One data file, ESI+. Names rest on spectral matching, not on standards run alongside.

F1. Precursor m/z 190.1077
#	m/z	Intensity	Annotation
1	115.0764	14	C6H11O2+ (C2H5NO2 lost)
2	118.0879	15	C5H12NO2+ (C3H4O2 lost)
3	119.0843	12
4	134.9721	14
5	143.8116	7
6	144.0761	16
7	144.1019	100	C7H14NO2+ (CH2O2 lost)
8	144.1428	13
9	144.1748	8
10	145.1049	14
11	152.9510	8
12	157.0868	13
13	163.0859	12
14	167.9796	7
15	171.0990	18
16	172.0955	43	C8H14NO3+ (H2O lost)
17	173.0740	10
18	173.1211	13
19	174.0972	6
20	178.9737	5
21	190.1080	49	C8H16NO4+ precursor
Composition C8H16NO4+; not identified further. RT 122 s.

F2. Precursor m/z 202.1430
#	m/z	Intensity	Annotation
1	97.1013	27	C7H13+ (C3H7NO3 lost)
2	105.0707	26	C8H9+ (C2H11NO3 lost)
3	109.1014	18	C8H13+ (C2H7NO3 lost)
4	110.0729	26
5	111.0823	18	C7H11O+ (C3H9NO2 lost)
6	114.0551	23	C5H8NO2+ (C5H12O lost)
7	123.0764	15
8	127.0808	14
9	137.0248	17
10	139.0721	14
11	140.1067	40	C8H14NO+ (C2H6O2 lost)
12	141.1070	20
13	144.1410	17
14	156.0771	22
15	156.1371	56	C9H18NO+ (CH2O2 lost)
16	158.1213	43
17	160.9967	13
18	163.0448	16
19	167.0873	11
20	167.1053	14	C10H15O2+ (H2O + NH3 lost)
21	170.0556	20
22	183.1158	26
23	184.1332	20	C10H18NO2+ (H2O lost)
24	185.0802	14
25	185.1208	17
26	202.1440	100	C10H20NO3+ precursor
Composition C10H20NO3+; not identified further. RT 128 s.

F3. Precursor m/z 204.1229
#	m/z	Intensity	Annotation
1	84.0878	14
2	84.9575	12
3	95.0616	14
4	117.0566	4
5	121.1051	12
6	123.0656	8	C4H11O4+ (C5H7N lost)
7	123.0839	28
8	124.0747	14
9	129.0553	10	C6H9O3+ (C3H9NO lost)
10	133.0655	9	C9H9O+ (H9NO3 lost)
11	141.0913	10	C8H13O2+ (CH5NO2 lost)
12	151.0744	22	C9H11O2+ (2 H2O + NH3 lost)
13	157.0867	9	C8H13O3+ (CH5NO lost)
14	159.1037	11
15	160.1113	8
16	169.0846	27	C9H13O3+ (H2O + NH3 lost)
17	181.9512	10
18	187.0968	100	C9H15O4+ (NH3 lost)
19	187.1481	12
20	187.2053	4
21	188.0996	23
22	189.1120	9
23	204.1224	33	C9H18NO4+ precursor
C9H18NO4+; most likely C9H14O4 as [M+NH4]+. No structure assigned. RT 146 s.
Chance of each structure for C9H14O4 [M+NH4]+: 5-(2-Methylpropyl)tetrahydro-2-oxo-3-furancarboxylic acid, CC(C)CC1CC(C(=O)O)C(=O)O1 (0.12); 5-Butyltetrahydro-2-oxo-3-furancarboxylic acid, CCCCC1CC(C(=O)O)C(=O)O1 (0.05); 3-(Carboxymethyl)-2,2-dimethylcyclobutanecarboxylic acid, CC1(C)C(CC(=O)O)CC1C(=O)O (0.03); 4-butyl-5-oxooxolane-2-carboxylic acid, CCCCC1CC(C(=O)O)OC1=O (0.03); none of these (0.77)

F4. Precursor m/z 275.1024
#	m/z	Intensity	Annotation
1	130.0640	15	C9H8N+ (C5H7NO4 lost)
2	148.1157	13
3	156.0815	33	C11H10N+ (C3H5NO4 lost)
4	159.0922	91	C10H11N2+ (C4H4O4 lost)
5	163.1062	17
6	168.0647	15	C8H10NO3+ (C6H5NO lost)
7	169.0886	14
8	183.0975	13
9	184.0771	66	C12H10NO+ (C2H5NO3 lost)
10	185.1109	13
11	186.1100	12
12	188.0658	21
13	190.9981	12
14	196.0846	22
15	202.0872	100	C12H12NO2+ (C2H3NO2 lost)
16	203.0586	12
17	203.0852	12
18	205.0911	20
19	212.0716	15	C13H10NO2+ (CH5NO2 lost)
20	213.0688	13
21	228.8684	12
22	229.0972	23	C13H13N2O2+ (CH2O2 lost)
23	230.0969	13
24	241.1570	18
25	257.1456	21
26	258.0786	16	C14H12NO4+ (NH3 lost)
27	273.1682	15
28	275.1035	61	C14H15N2O4+ precursor
Formula C14H14N2O4 ([M+H]+), rings plus double bonds: 9. No structure assigned. RT 147 s.

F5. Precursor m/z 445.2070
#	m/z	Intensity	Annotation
1	95.0489	4
2	96.0543	4
3	97.0249	4
4	103.0373	4
5	107.0870	4
6	111.0454	7	C6H7O2+
7	119.0850	6	C9H11+
8	155.1067	9	C9H15O2+
9	157.0706	4
10	159.0782	6
11	160.0809	7
12	163.0755	4	C10H11O2+
13	173.1445	4
14	187.1077	7
15	189.0915	7	C12H13O2+
16	193.0840	6	C11H13O3+
17	199.1154	6
18	201.1287	9	C14H17O+
19	219.1418	6
20	233.0873	4
21	247.1360	13
22	248.1409	6
23	265.0818	5
24	265.1436	100	C15H21O4+ (C6H12O6 lost)
25	265.2769	4
26	266.1477	18
27	283.1604	7
28	297.0268	4
C21H33O10+; most likely C21H32O10 as [M+H]+. No structure assigned. RT 151 s.
Chance of each structure for C21H32O10 [M+H]+: dihydrophaseic acid 4-O-glucoside, CC(C=CC1(O)C2(C)COC1(C)CC(OC1OC(CO)C(O)C(O)C1O)C2)=CC(=O)O (0.43); none of these (0.57)

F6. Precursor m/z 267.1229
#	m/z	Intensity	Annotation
1	94.8693	2
2	131.0810	3
3	144.0573	3
4	147.0823	2
5	157.0675	4
6	159.0823	12	C11H11O+ (C3H8O4 lost)
7	161.0974	5	C11H13O+ (C3H6O4 lost)
8	170.0736	4
9	171.0769	5
10	173.0867	2
11	175.0804	4
12	186.0671	5
13	187.0757	7	C12H11O2+ (C2H8O3 lost)
14	190.0631	3
15	191.0693	2
16	199.0778	4	C13H11O2+ (CH8O3 lost)
17	203.0681	4
18	204.0758	5
19	206.0833	3
20	219.1083	3
21	221.1185	2
22	231.1019	5	C14H15O3+ (2 H2O lost)
23	231.1365	3
24	237.1115	4	C13H17O4+ (CH2O lost)
25	249.1125	100	C14H17O4+ (H2O lost)
26	250.1163	18
27	251.1142	6
28	267.1246	6	C14H19O5+ precursor
Composition C14H19O5+; not identified further. May be an in-source fragment. RT 165 s.

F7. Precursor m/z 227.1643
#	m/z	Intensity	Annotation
1	95.0862	13	C7H11+ (C6H12O3 lost)
2	98.0694	8
3	99.0449	15	C5H7O2+ (C8H16O lost)
4	109.1012	14	C8H13+ (C5H10O3 lost)
5	110.1059	8
6	121.0677	8
7	123.0820	13	C8H11O+ (C5H12O2 lost)
8	123.1192	8
9	124.0774	8
10	125.0954	8	C8H13O+ (C5H10O2 lost)
11	127.0901	8
12	127.1122	23	C8H15O+ (C5H8O2 lost)
13	128.1137	13
14	133.1047	9
15	149.1365	8
16	151.1115	27	C10H15O+ (C3H8O2 lost)
17	155.1062	10	C9H15O2+ (C4H8O lost)
18	163.1520	8
19	167.1390	13
20	167.1984	9
21	169.1225	11	C10H17O2+ (C3H6O lost)
22	170.1287	14
23	173.1312	17	C13H17+ (3 H2O lost)
24	185.1159	8	C10H17O3+ (C3H6 lost)
25	191.1402	22
26	209.1533	100	C13H21O2+ (H2O lost)
27	210.1586	20
28	227.1652	69	C13H23O3+ precursor
Composition C13H23O3+; not identified further. RT 176 s.

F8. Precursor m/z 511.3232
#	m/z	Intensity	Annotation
1	137.0613	2
2	181.0181	2
3	181.0499	15	C9H9O4+
4	249.1480	2
5	267.1570	100
6	268.1610	23
7	269.1624	3
8	343.1058	3
Composition C26H48NaO8+; not identified further. RT 179 s.

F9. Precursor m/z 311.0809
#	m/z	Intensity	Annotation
1	92.0491	4	C6H6N+
2	97.0286	1
3	101.0616	2
4	108.0447	8	C6H6NO+
5	114.1083	1
6	127.0525	1	C10H7+ (C2H8N4O4S lost)
7	141.1014	2
8	141.1346	1
9	154.0651	1
10	155.0656	2	C7H11N2S+ (C5H4N2O4 lost)
11	156.0115	15	C6H6NO2S+ (C6H9N3O2 lost)
12	156.0772	22	C6H10N3O2+ (C6H5NO2S lost)
13	156.1007	3
14	157.0788	3
15	171.0646	1
16	173.0592	2
17	213.0944	1
18	213.1497	1
19	218.0241	8	C6H8N3O4S+ (C6H7N lost)
20	219.0157	2
21	230.0824	2
22	236.0378	2	C11H10NO3S+ (CH5N3O lost)
23	245.1021	9	C12H13N4O2+ (H2O2S lost)
24	249.1494	2
25	275.1995	2
26	293.2129	2
27	295.1958	2
28	311.0804	100	C12H15N4O4S+ precursor
[M+H]+ of C12H14N4O4S. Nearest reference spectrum Sulfadimethoxine, c1(N)ccc(S(=O)(=O)Nc2cc(OC)nc(OC)n2)cc1; the fit is partial, so an isomer is as likely. Alternative with the same formula: Sulfadoxine (COc1ncnc(NS(=O)(=O)c2ccc(N)cc2)c1OC). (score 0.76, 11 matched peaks). RT 205 s.

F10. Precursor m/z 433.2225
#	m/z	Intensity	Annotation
1	107.0503	19	C7H7O+
2	131.0506	13	C9H7O+
3	133.0608	8
4	157.0694	8
5	173.0604	9	C11H9O2+
6	173.0988	6
7	187.1116	19	C13H15O+
8	189.1239	6
9	203.0707	7	C12H11O3+
10	214.1286	11
11	235.0947	8	C13H15O4+ (C11H18O3 lost)
12	243.1006	6	C15H15O3+ (C9H18O4 lost)
13	265.1074	6	C14H17O5+ (C10H16O2 lost)
14	267.1361	7	C18H19O2+ (C6H14O5 lost)
15	293.1617	6	C13H25O7+ (C11H8 lost)
16	307.1702	100	C21H23O2+ (C3H10O5 lost)
17	308.1730	25
18	309.1786	6
19	317.1187	6	C21H17O3+ (C3H16O4 lost)
20	325.1750	11
21	333.1909	6	C16H29O7+ (C8H4 lost)
22	349.1774	20	C23H25O3+ (CH8O4 lost)
23	350.1810	13
24	361.1769	30	C24H25O3+ (H8O4 lost)
25	362.1819	8
26	379.1880	11	C24H27O4+ (3 H2O lost)
27	397.2288	9
28	416.2462	7
C24H33O7+; most likely C24H32O7 as [M+H]+. No structure assigned. RT 218 s.

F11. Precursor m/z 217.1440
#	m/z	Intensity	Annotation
1	93.0663	2
2	97.1012	8	C7H13+ (C4H8O4 lost)
3	101.0858	2
4	107.0865	4	C8H11+ (C3H10O4 lost)
5	112.0458	2
6	121.0720	2
7	125.0957	13	C8H13O+ (C3H8O3 lost)
8	125.9408	2
9	135.0810	7	C9H11O+ (C2H10O3 lost)
10	136.0870	2
11	137.0808	2	C5H13O4+ (C6H8 lost)
12	143.1024	2
13	145.1782	2
14	153.0929	6	C9H13O2+ (C2H8O2 lost)
15	164.0799	3
16	169.0936	2
17	171.1019	5	C9H15O3+ (C2H6O lost)
18	171.1365	9	C10H19O2+ (CH2O2 lost)
19	173.1182	2	C9H17O3+ (C2H4O lost)
20	177.0892	2
21	185.1237	2
22	189.1101	12	C9H17O4+ (C2H4 lost)
23	189.1638	2
24	191.1107	2
25	196.0956	2
26	199.1344	7	C11H19O3+ (H2O lost)
27	200.1344	3
28	217.1433	100	C11H21O4+ precursor
Composition C11H21O4+; not identified further. RT 257 s.

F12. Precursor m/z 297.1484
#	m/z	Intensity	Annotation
1	97.0661	7	C6H9O+
2	107.0489	100	C7H7O+ (C12H14O2 lost)
3	107.0863	12	C8H11+ (C11H10O3 lost)
4	107.1036	8
5	108.0537	12
6	121.0634	7	C8H9O+ (C11H12O2 lost)
7	133.0646	30	C9H9O+ (C10H12O2 lost)
8	134.0698	10
9	145.0992	9
10	151.0702	12
11	156.0028	8
12	171.1171	14	C13H15+ (C6H6O3 lost)
13	180.0997	8
14	185.0955	9	C13H13O+ (C6H8O2 lost)
15	193.1343	7
16	197.0395	10
17	215.1728	9
18	232.9963	10
19	246.1508	8
20	252.2306	9
21	263.1278	9
22	277.1853	7
23	277.2118	9
24	279.1682	7
25	279.2181	11
26	281.1749	7
27	281.2116	7
28	295.1971	8
Composition C19H21O3+; not identified further. RT 264 s.

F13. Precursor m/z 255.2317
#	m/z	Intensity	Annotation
1	81.0712	23	C6H9+ (C10H22O2 lost)
2	84.0933	23
3	95.0786	24
4	107.0872	42	C8H11+ (C8H20O2 lost)
5	111.0721	28
6	123.1148	20
7	135.1156	25	C10H15+ (C6H16O2 lost)
8	140.1148	24
9	141.0925	18	C8H13O2+ (C8H18 lost)
10	151.1486	22	C11H19+ (C5H12O2 lost)
11	153.1225	17
12	155.1459	25
13	158.1193	16
14	163.0986	18
15	167.1434	38	C11H19O+ (C5H12O lost)
16	171.1440	22
17	177.1682	22
18	177.1958	32
19	191.1799	23	C14H23+ (C2H8O2 lost)
20	212.2181	20
21	212.2424	21
22	219.1841	20
23	219.2088	47	C16H27+ (2 H2O lost)
24	237.2231	100	C16H29O+ (H2O lost)
25	238.2266	47
26	239.1312	26
27	239.2266	20
28	255.2285	16
Composition C16H31O2+; not identified further. RT 358 s.

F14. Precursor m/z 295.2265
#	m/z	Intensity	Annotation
1	91.0620	9
2	95.0868	9	C7H11+
3	96.0544	8
4	97.0622	10
5	123.0789	8	C8H11O+ (C10H20O2 lost)
6	125.0954	8	C8H13O+ (C10H18O2 lost)
7	126.0594	9
8	131.0835	8
9	139.9922	8
10	149.1295	15
11	151.1118	9	C10H15O+ (C8H16O2 lost)
12	153.0945	10
13	155.1533	10
14	165.0960	8
15	169.1249	9
16	171.1115	8
17	175.1139	13
18	175.1541	9
19	179.1431	10	C12H19O+ (C6H12O2 lost)
20	205.1840	9
21	217.2020	8
22	225.1479	10	C13H21O3+ (C5H10 lost)
23	242.1988	12
24	249.2236	12	C17H29O+ (CH2O2 lost)
25	254.2240	12
26	277.2177	100	C18H29O2+ (H2O lost)
27	278.2192	32
28	279.2381	8
Composition C18H31O3+; not identified further. RT 369 s.

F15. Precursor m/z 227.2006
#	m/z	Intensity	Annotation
1	85.1044	14
2	91.0545	10	C7H7+ (C7H20O2 lost)
3	93.0703	11	C7H9+ (C7H18O2 lost)
4	94.9102	13
5	95.0852	10	C7H11+ (C7H16O2 lost)
6	96.0896	14
7	97.0636	29	C6H9O+ (C8H18O lost)
8	109.1023	21	C8H13+ (C6H14O2 lost)
9	111.0637	12
10	111.1193	11
11	113.0939	12
12	125.0976	23	C8H13O+ (C6H14O lost)
13	127.1148	15
14	143.1044	18
15	144.1150	13
16	153.1297	12
17	167.1407	13
18	171.1394	19	C10H19O2+ (C4H8 lost)
19	172.0328	11
20	191.1790	100	C14H23+ (2 H2O lost)
21	191.2047	15
22	192.1751	12
23	193.1842	13
24	209.1517	17
25	209.1894	43	C14H25O+ (H2O lost)
26	210.1934	21
27	217.0084	11
28	227.2010	57	C14H27O2+ precursor
Composition C14H27O2+; not identified further. RT 393 s.
Chance of each structure for C14H26O2 [M+H]+: delta-Tetradecalactone, CCCCCCCCCC1CCCC(=O)O1 (0.19); gamma-Tetradecalactone, CCCCCCCCCCC1CCC(=O)O1 (0.04); none of these (0.77)

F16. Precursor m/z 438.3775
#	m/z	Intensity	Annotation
1	89.0606	14
2	99.1154	5	C7H15+
3	109.0642	5	C7H9O+
4	127.1349	6
5	127.1552	5
6	131.0561	5
7	133.0852	23
8	141.0569	6
9	151.0891	6
10	177.1096	20
11	183.2094	6	C13H27+
12	195.1198	5
13	221.1407	5
14	239.1532	12
15	240.1562	11
16	264.1301	6
17	271.2565	9
18	291.1869	6
19	315.2918	5
20	323.2723	5
21	355.1666	6
22	418.2347	6
23	421.3525	100	C23H49O6+ (NH3 lost)
24	421.4665	5
25	422.3528	42	C22H48NO6+ (CH4 lost)
26	423.3669	9
27	423.3943	5
28	438.3796	28	C23H52NO6+ precursor
Composition C23H52NO6+; not identified further. Class: Organooxygen compounds. RT 422 s.

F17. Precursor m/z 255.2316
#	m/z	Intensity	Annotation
1	86.0733	10
2	95.0855	16	C7H11+ (C9H20O2 lost)
3	97.0649	19	C6H9O+ (C10H22O lost)
4	97.1039	19
5	101.0561	10
6	111.1188	12	C8H15+ (C8H16O2 lost)
7	123.1149	11
8	125.0997	15
9	125.1344	12	C9H17+ (C7H14O2 lost)
10	129.0925	24	C7H13O2+ (C9H18 lost)
11	135.1146	20
12	137.1321	14	C10H17+ (C6H14O2 lost)
13	149.1288	19
14	153.1302	26
15	163.1523	11
16	167.1424	18	C11H19O+ (C5H12O lost)
17	171.1373	17	C10H19O2+ (C6H12 lost)
18	181.1588	16	C12H21O+ (C4H10O lost)
19	182.1712	11
20	189.0871	14
21	195.2088	10	C14H27+ (C2H4O2 lost)
22	199.1722	16
23	219.2115	72	C16H27+ (2 H2O lost)
24	219.2433	13
25	220.2207	16
26	237.2209	100	C16H29O+ (H2O lost)
27	238.2209	26
28	255.2300	44	C16H31O2+ precursor
Composition C16H31O2+; not identified further. RT 432 s.

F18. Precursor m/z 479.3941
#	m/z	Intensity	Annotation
1	85.0979	7
2	89.0618	24
3	97.1003	11	C7H13+
4	117.0929	7	C6H13O2+
5	132.9116	7
6	133.0862	48
7	134.0861	11
8	141.1644	6	C10H21+
9	155.1792	7	C11H23+
10	177.1125	18
11	185.1375	6
12	195.1198	10
13	195.1353	7
14	197.2282	9	C14H29+
15	207.0138	7
16	241.2538	12	C16H33O+
17	275.1764	7
18	283.1757	45	C12H27O7+ (C14H28 lost)
19	284.1731	7
20	285.2776	36	C18H37O2+ (C8H18O5 lost)
21	285.3208	9
22	321.2454	7
23	329.3009	10
24	330.3131	7
25	373.3561	7
26	435.3588	9
27	446.3203	6
28	479.3941	100	C26H55O7+ precursor
C26H55O7+; most likely C26H54O7 as [M+H]+. No structure assigned. Class: Organooxygen compounds. RT 441 s.
Chance of each structure for C26H54O7 [M+H]+: 3,6,9,12,15,18-Hexaoxadotriacontan-1-ol, CCCCCCCCCCCCCCOCCOCCOCCOCCOCCOCCO (0.47); none of these (0.53)

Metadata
Source: Homo sapiens
MS platform: maXis
Study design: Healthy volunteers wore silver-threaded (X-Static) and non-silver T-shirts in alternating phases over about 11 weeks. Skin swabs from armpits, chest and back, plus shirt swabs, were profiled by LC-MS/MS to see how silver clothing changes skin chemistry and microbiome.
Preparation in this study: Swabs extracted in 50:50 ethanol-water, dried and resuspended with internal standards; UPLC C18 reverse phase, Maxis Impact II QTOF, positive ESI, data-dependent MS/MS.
Clinical group: healthy
Method: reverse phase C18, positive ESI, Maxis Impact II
Time: Week 10
Material: skin swab, lower back
Project: Lululemon clothes study
Tags: clothes, beauty
Repository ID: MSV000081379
